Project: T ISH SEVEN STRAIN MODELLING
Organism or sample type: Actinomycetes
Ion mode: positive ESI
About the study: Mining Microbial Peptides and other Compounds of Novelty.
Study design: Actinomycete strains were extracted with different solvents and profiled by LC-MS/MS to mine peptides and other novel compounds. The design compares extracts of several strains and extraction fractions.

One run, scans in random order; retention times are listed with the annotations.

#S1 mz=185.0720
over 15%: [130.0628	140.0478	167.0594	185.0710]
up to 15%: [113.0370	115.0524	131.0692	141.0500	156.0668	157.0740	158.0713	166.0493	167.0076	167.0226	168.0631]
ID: Likely formula C11H8N2O ([M+H]+, ion C11H9N2O+). It comes off at 3.62 min.
Annotated peaks: 185.0710: C11H9N2O+ precursor; 167.0594: C11H7N2+ (H2O lost); 157.0740: C10H9N2+ (CO lost); 140.0478: C10H6N+ (CH3NO lost)

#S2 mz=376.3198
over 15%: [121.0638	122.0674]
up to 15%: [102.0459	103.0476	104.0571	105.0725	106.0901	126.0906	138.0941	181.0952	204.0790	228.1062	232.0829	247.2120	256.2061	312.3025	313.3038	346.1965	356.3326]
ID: The ion is C24H42NO2+. It comes off at 7.36 min.
Annotated peaks: 126.0906: C7H12NO+; 121.0638: C8H9O+

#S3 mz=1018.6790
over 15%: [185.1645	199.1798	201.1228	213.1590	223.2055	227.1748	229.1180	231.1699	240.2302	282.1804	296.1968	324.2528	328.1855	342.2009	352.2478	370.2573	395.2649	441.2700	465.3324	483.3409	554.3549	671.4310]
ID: [M+H-H2O]+ of C53H93N7O13: Surfactin C, CC(C)CCCCCCCCCC1CC(O)=NC(CCC(=O)O)C(O)=NC(CC(C)C)C(O)=NC(CC(C)C)C(O)=NC(C(C)C)C(O)=NC(CC(=O)O)C(O)=NC(CC(C)C)C(O)=NC(CC(C)C)C(=O)O1, or an isomer much like it. It comes off at 7.88 min.
Ranked candidates for C53H93N7O13 [M+H-H2O]+: Surfactin C, CC(C)CCCCCCCCCC1CC(O)=NC(CCC(=O)O)C(O)=NC(CC(C)C)C(O)=NC(CC(C)C)C(O)=NC(C(C)C)C(O)=NC(CC(=O)O)C(O)=NC(CC(C)C)C(O)=NC(CC(C)C)C(=O)O1 (0.14); not listed (0.86)
Annotated peaks: 324.2528: C19H34NO3+; 282.1804: C14H24N3O3+; 240.2302: C15H30NO+; 231.1699: C11H23N2O3+; 227.1748: C12H23N2O2+; 223.2055: C15H27O+; 213.1590: C11H21N2O2+; 201.1228: C9H17N2O3+; 199.1798: C11H23N2O+; 185.1645: C10H21N2O+

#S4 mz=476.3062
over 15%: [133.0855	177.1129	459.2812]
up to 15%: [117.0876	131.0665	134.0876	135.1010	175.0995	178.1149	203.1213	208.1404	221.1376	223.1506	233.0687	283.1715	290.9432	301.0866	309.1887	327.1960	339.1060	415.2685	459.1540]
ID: The ion is C20H46NO11+. It comes off at 2.98 min.
Annotated peaks: 459.2812: C20H43O11+ (NH3 lost); 221.1376: C10H21O5+; 133.0855: C6H13O3+

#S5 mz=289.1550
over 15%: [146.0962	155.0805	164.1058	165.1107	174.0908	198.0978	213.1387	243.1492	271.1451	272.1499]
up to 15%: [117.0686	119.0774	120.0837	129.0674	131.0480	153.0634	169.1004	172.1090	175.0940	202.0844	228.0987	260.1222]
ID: Likely formula C16H20N2O3 ([M+H]+, ion C16H21N2O3+). It comes off at 3.12 min.
Annotated peaks: 271.1451: C16H19N2O2+ (H2O lost); 243.1492: C15H19N2O+ (CH2O2 lost); 213.1387: C14H17N2+ (C2H4O3 lost); 202.0844: C12H12NO2+ (C4H9NO lost); 174.0908: C11H12NO+ (C5H9NO2 lost); 169.1004: C13H13+ (C3H8N2O3 lost); 164.1058: C10H14NO+ (C6H7NO2 lost); 155.0805: C7H11N2O2+ (C9H10O lost); 146.0962: C10H12N+ (C6H9NO3 lost); 131.0480: C9H7O+ (C7H14N2O2 lost); 117.0686: C9H9+ (C7H12N2O3 lost)

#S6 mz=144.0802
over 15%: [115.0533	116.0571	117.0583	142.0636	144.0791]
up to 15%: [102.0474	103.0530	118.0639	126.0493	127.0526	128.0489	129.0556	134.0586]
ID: The ion is C10H10N+. It comes off at 3.39 min.
Annotated peaks: 144.0791: C10H10N+ precursor; 128.0489: C9H6N+ (CH4 lost); 127.0526: C10H7+ (NH3 lost); 115.0533: C9H7+ (CH3N lost); 103.0530: C8H7+ (C2H3N lost)

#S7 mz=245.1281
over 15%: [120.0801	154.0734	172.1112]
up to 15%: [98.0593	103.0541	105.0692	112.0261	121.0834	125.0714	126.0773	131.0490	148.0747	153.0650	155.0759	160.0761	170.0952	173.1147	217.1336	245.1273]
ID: The ion is C14H17N2O2+. It comes off at 2.96 min.
Annotated peaks: 245.1273: C14H17N2O2+ precursor; 217.1336: C13H17N2O+ (CO lost); 172.1112: C12H14N+ (C2H3NO2 lost); 153.0650: C7H9N2O2+ (C7H8 lost); 120.0801: C8H10N+ (C6H7NO2 lost); 103.0541: C8H7+ (C6H10N2O2 lost); 98.0593: C5H8NO+ (C9H9NO lost)

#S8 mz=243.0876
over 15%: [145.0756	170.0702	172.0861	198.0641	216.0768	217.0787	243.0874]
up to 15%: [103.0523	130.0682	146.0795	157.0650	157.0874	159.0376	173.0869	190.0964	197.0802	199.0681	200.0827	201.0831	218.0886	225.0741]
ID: Putatively lumichrome (C12H10N4O2, [M+H]+): Cc1cc2nc3nc(O)nc(O)c3nc2cc1C. It comes off at 3.33 min.
Annotated peaks: 243.0874: C12H11N4O2+ precursor; 225.0741: C12H9N4O+ (H2O lost); 216.0768: C11H10N3O2+ (HCN lost); 198.0641: C11H8N3O+ (CH3NO lost); 197.0802: C11H9N4+ (CH2O2 lost); 172.0861: C10H10N3+ (C2HNO2 lost); 170.0702: C10H8N3+ (C2H3NO2 lost); 145.0756: C9H9N2+ (C3H2N2O2 lost)

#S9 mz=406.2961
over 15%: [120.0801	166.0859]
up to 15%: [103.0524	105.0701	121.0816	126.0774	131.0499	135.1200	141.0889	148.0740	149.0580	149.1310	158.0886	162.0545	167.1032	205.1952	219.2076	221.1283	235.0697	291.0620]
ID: Likely formula C24H39NO4 ([M+H]+, ion C24H40NO4+). It comes off at 5.68 min.
Annotated peaks: 205.1952: C15H25+; 166.0859: C9H12NO2+; 149.1310: C11H17+; 149.0580: C9H9O2+; 120.0801: C8H10N+; 103.0524: C8H7+

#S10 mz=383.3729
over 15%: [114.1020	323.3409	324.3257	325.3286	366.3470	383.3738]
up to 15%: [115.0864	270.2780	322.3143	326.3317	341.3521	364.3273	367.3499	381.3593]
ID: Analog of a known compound (CCCCCCCCCCCCCCCC(=O)NCCCCN=C(N)N); mass difference +14.0157, +CH2. 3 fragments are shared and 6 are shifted. Formula C22H46N4O, [M+H]+. Reads as one more CH2 (methylated form or homolog). The scaffold is a hypothesis. It comes off at 6.28 min.
Annotated peaks: 383.3738: C22H47N4O+ precursor; 366.3470: C22H44N3O+ (NH3 lost); 341.3521: C21H45N2O+ (CH2N2 lost); 324.3257: C21H42NO+ (CH5N3 lost); 323.3409: C21H43N2+ (CH4N2O lost); 270.2780: C17H36NO+ (C5H11N3 lost); 115.0864: C5H11N2O+; 114.1020: C5H12N3+

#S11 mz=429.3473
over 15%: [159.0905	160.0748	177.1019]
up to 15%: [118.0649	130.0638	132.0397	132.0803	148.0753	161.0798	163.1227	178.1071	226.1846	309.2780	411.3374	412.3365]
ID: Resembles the [M+H]+ spectrum of a known compound (CCCCCCCCCCCCCCCCC(=O)NC(Cc1c[nH]c2ccccc12)C(=O)O, m/z 457.3425); the precursor differs by -CO. 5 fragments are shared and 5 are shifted. Likely C27H44N2O2, observed as [M+H]+. Treat the relationship as a lead only. It comes off at 7.91 min.
Annotated peaks: 411.3374: C27H43N2O+ (H2O lost); 177.1019: C10H13N2O+; 160.0748: C10H10NO+; 159.0905: C10H11N2+; 132.0803: C9H10N+; 130.0638: C9H8N+; 118.0649: C8H8N+

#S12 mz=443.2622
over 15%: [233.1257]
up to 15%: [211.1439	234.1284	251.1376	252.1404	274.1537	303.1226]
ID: The ion is C22H36N4NaO4+. It comes off at 2.83 min.

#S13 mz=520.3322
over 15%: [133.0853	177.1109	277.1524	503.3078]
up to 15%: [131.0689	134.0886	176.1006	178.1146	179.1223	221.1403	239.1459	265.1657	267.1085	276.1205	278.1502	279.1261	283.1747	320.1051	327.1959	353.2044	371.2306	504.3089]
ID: The ion is C22H50NO12+. It comes off at 3.07 min.
Annotated peaks: 503.3078: C22H47O12+ (NH3 lost); 177.1109: C8H17O4+; 133.0853: C6H13O3+

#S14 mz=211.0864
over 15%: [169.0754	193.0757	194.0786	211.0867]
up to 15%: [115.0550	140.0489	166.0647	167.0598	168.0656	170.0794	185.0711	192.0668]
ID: C13H10N2O, seen as [M+H]+. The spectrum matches 1-acetyl beta carboline, CC(=O)c1nccc2c1[nH]c1ccccc12 (MSI level 2). It comes off at 4.49 min.
Annotated peaks: 211.0867: C13H11N2O+ precursor; 193.0757: C13H9N2+ (H2O lost); 185.0711: C11H9N2O+ (C2H2 lost); 169.0754: C11H9N2+ (C2H2O lost); 167.0598: C11H7N2+ (C2H4O lost); 166.0647: C12H8N+ (CH3NO lost)

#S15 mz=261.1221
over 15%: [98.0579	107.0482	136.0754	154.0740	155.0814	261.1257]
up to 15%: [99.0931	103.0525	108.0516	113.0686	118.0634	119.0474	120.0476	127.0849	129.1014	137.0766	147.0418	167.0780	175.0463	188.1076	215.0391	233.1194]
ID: Tentative: cyclo(tyrosyl-prolyl) (C14H16N2O3, [M+H]+), O=C1NC(Cc2ccc(O)cc2)C(=O)N2CCCC12, or a close isomer. It comes off at 1.46 min.
Annotated peaks: 188.1076: C12H14NO+ (C2H3NO2 lost); 155.0814: C7H11N2O2+ (C7H6O lost); 136.0754: C8H10NO+ (C6H7NO2 lost); 127.0849: C6H11N2O+ (C8H6O2 lost); 119.0474: C8H7O+ (C6H10N2O2 lost); 118.0634: C8H8N+ (C6H9NO3 lost); 107.0482: C7H7O+ (C7H10N2O2 lost)

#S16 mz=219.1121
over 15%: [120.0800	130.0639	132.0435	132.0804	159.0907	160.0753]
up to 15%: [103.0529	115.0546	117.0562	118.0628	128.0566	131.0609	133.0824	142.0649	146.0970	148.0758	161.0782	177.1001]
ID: Likely formula C12H14N2O2 ([M+H]+, ion C12H15N2O2+). It comes off at 2.47 min.
Ranked candidates for C12H14N2O2 [M+H]+: 1-acetyl-1,2,3,3a,8,8ahexahydropyrrolo[2,3-b]indol-3a-ol, CC(=O)N1CCC2(O)c3ccccc3NC12 (0.08); N-[2-(2-oxo-1,3-dihydroindol-3-yl)ethyl]acetamide, CC(=O)NCCC1C(=O)Nc2ccccc21 (0.06); N-Acetylserotonin, CC(=O)NCCc1c[nH]c2ccc(O)cc12 (0.03); not listed (0.83)
Annotated peaks: 160.0753: C10H10NO+ (C2H5NO lost); 159.0907: C10H11N2+ (C2H4O2 lost); 146.0970: C10H12N+ (C2H3NO2 lost); 142.0649: C10H8N+ (C2H7NO2 lost); 132.0804: C9H10N+ (C3H5NO2 lost); 132.0435: C8H6NO+ (C4H9NO lost); 131.0609: C8H7N2+ (C4H8O2 lost); 130.0639: C9H8N+ (C3H7NO2 lost); 120.0800: C8H10N+ (C4H5NO2 lost); 115.0546: C9H7+ (C3H8N2O2 lost); 103.0529: C8H7+ (C4H8N2O2 lost)

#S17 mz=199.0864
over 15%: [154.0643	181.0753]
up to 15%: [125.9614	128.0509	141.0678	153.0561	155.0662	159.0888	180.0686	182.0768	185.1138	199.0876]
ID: Likely formula C12H10N2O ([M+H]+, ion C12H11N2O+). It comes off at 2.58 min.
Ranked candidates for C12H10N2O [M+H]+: OCc1nccc2c1[nH]c1ccccc12 (0.19); 9H-pyrido[3,4-b]indol-3-ylmethanol, OCc1cc2c(cn1)[nH]c1ccccc12 (0.12); not listed (0.69)
Annotated peaks: 199.0876: C12H11N2O+ precursor; 181.0753: C12H9N2+ (H2O lost); 154.0643: C11H8N+ (CH3NO lost)

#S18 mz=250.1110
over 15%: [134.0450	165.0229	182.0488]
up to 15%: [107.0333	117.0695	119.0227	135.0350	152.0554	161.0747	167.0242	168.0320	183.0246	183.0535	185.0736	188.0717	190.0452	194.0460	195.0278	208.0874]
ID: Likely formula C11H15N5S ([M+H]+, ion C11H16N5S+). Likely class: Imidazopyrimidines. It comes off at 4.24 min.
Ranked candidates for C11H15N5S [M+H]+: N-(3-methylbut-2-enyl)-2-methylsulfanyl-7H-purin-6-amine, CSc1nc(NCC=C(C)C)c2[nH]cnc2n1 (0.34); not listed (0.66)
Annotated peaks: 182.0488: C6H8N5S+ (C5H8 lost); 165.0229: C6H5N4S+ (C5H11N lost); 134.0450: C5H4N5+ (C6H12S lost)

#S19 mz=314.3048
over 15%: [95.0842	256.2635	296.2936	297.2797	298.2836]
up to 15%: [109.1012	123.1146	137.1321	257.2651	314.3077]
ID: C19H39NO2, [M+H]+: Heptadecanoyl Ethanolamide or an isomer (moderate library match). CCCCCCCCCCCCCCCCC(=O)NCCO Chain, branch and double-bond positions are not determined. It comes off at 7.08 min.
Annotated peaks: 297.2797: C19H37O2+ (NH3 lost); 296.2936: C19H38NO+ (H2O lost); 109.1012: C8H13+; 95.0842: C7H11+

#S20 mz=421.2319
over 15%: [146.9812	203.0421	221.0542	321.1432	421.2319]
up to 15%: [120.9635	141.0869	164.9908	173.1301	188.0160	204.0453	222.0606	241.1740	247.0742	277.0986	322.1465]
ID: Likely formula C18H39O7P ([M+Na]+, ion C18H39NaO7P+). It comes off at 6.28 min.
Ranked candidates for C18H39O7P [M+Na]+: Tri(butoxyethyl)phosphate, CCCCOCCOP(=O)(OCCOCCCC)OCCOCCCC (0.17); not listed (0.83)
Annotated peaks: 421.2319: C18H39NaO7P+ precursor; 321.1432: C12H27NaO6P+ (C6H12O lost); 221.0542: C6H15NaO5P+; 203.0421: C6H13NaO4P+; 146.9812: C2H5NaO4P+

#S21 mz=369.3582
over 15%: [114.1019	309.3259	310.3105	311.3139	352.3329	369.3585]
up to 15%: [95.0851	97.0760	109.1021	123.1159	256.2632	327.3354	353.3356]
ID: Level 2: C21H44N4O | [M+H]+ | CCCCCCCCCCCCCCCC(=O)NCCCCN=C(N)N Branching and double-bond position are not determined by this spectrum. It comes off at 6.07 min.
Annotated peaks: 369.3585: C21H45N4O+ precursor; 352.3329: C21H42N3O+ (NH3 lost); 327.3354: C20H43N2O+ (CH2N2 lost); 310.3105: C20H40NO+ (CH5N3 lost); 309.3259: C20H41N2+ (CH4N2O lost); 256.2632: C16H34NO+ (C5H11N3 lost); 114.1019: C5H12N3+; 97.0760: C5H9N2+; 95.0851: C7H11+

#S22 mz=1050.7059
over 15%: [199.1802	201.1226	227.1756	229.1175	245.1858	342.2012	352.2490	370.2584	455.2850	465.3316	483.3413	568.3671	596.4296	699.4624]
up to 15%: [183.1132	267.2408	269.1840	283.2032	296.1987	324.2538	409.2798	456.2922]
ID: Likely formula C54H95N7O13 ([M+H]+, ion C54H96N7O13+). It comes off at 7.95 min.
Annotated peaks: 296.1987: C20H26NO+; 283.2032: C20H27O+; 269.1840: C14H25N2O3+; 267.2408: C16H31N2O+; 245.1858: C12H25N2O3+; 227.1756: C12H23N2O2+; 201.1226: C9H17N2O3+; 199.1802: C11H23N2O+; 183.1132: C9H15N2O2+

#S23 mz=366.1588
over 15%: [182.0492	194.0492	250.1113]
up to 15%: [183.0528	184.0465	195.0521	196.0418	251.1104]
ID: Likely formula C16H23N5O3S ([M+H]+, ion C16H24N5O3S+). Likely class: Purine nucleosides. It comes off at 4.63 min.
Ranked candidates for C16H23N5O3S [M+H]+: CSc1nc(NCC=C(C)C)c2ncn(C3CC(O)C(CO)O3)c2n1 (in silico) (0.19); not listed (0.81)
Annotated peaks: 250.1113: C11H16N5S+ (C5H8O3 lost); 194.0492: C7H8N5S+ (C9H16O3 lost); 184.0465: C5H6N5O3+ (C11H18S lost); 182.0492: C6H8N5S+ (C10H16O3 lost)

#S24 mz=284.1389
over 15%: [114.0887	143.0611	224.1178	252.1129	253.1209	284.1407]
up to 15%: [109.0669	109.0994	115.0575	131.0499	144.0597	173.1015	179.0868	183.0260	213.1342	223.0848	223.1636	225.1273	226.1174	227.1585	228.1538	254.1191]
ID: Likely formula C16H17N3O2 ([M+H]+, ion C16H18N3O2+). It comes off at 4.60 min.
Annotated peaks: 284.1407: C16H18N3O2+ precursor; 252.1129: C15H14N3O+ (CH4O lost); 224.1178: C14H14N3+ (C2H4O2 lost); 223.0848: C14H11N2O+ (C2H7NO lost); 109.0994: C8H13+ (C8H5N3O2 lost)
